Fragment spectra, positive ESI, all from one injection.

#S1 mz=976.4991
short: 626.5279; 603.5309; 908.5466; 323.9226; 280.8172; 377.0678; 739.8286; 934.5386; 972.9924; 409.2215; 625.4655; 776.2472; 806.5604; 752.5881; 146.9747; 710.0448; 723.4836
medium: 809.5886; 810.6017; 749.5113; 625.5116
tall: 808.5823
Unknown. tR 399 s.

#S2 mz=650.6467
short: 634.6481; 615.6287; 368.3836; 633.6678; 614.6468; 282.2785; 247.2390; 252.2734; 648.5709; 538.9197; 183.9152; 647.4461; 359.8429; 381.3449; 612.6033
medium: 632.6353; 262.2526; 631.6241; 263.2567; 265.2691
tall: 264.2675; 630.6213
[M+H]+ of Cer 42:1;O2, C42H83NO3 (rule-based lipid annotation). tR 401 s.
Peaks:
247.2390 C18H31+
262.2526 C18H32N+
264.2675 C18H34N+
282.2785 C18H36NO+
368.3836 C24H50NO+
632.6353 C42H82NO2+ (loss of H2O)

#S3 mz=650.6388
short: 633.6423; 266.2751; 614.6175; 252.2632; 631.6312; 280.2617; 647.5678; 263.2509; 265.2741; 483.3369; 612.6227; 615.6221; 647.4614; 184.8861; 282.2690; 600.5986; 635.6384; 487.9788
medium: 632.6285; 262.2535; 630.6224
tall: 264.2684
Ion C42H84NO3+, likely [M+H]+ of C42H83NO3; structure open. Likely class: Sphingolipids. Estimated probability 0.94. tR 406 s.
Peaks:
262.2535 C18H32N+
264.2684 C18H34N+
280.2617 C18H34NO+
612.6227 C39H82NO3+ (loss of C3H2)
614.6175 C42H80NO+ (loss of 2 H2O)
632.6285 C42H82NO2+ (loss of H2O)

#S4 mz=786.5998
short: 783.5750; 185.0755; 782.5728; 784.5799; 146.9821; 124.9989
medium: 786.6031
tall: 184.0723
Composition C44H85NO8P+; not identified further. Likely class: Glycerophospholipids. Estimated probability 1.00. tR 439 s.
Peaks:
184.0723 C5H15NO4P+
786.6031 C44H85NO8P+ (precursor)

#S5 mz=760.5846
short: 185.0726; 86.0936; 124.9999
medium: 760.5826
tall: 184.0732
[M+H]+ of PC 34:1, C42H82NO8P (rule-based lipid annotation). tR 439 s.

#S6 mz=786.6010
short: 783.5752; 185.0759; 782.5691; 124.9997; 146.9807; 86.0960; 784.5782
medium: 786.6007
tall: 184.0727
Composition C44H85NO8P+; not identified further. Likely class: Glycerophospholipids. Estimated probability 1.00. tR 440 s.
Peaks:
124.9997 C2H6O4P+
184.0727 C5H15NO4P+
786.6007 C44H85NO8P+ (precursor)

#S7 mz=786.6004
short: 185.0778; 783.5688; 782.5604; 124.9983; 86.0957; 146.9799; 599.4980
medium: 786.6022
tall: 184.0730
Composition C44H85NO8P+; not identified further. Likely class: Glycerophospholipids. Estimated probability 1.00. tR 441 s.

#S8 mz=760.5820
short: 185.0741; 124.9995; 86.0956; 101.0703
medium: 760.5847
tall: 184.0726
PC 34:1, C42H82NO8P, [M+H]+; phosphatidylcholine by its class-specific fragments. tR 441 s.
Peaks:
124.9995 C2H6O4P+
184.0726 C5H15NO4P+
760.5847 C42H83NO8P+ (precursor)

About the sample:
Organism or sample type: Homo sapiens
Acquired on: maXis
Study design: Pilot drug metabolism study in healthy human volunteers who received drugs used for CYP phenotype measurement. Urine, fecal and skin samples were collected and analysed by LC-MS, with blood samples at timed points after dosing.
Dataset: DrugMetabolism
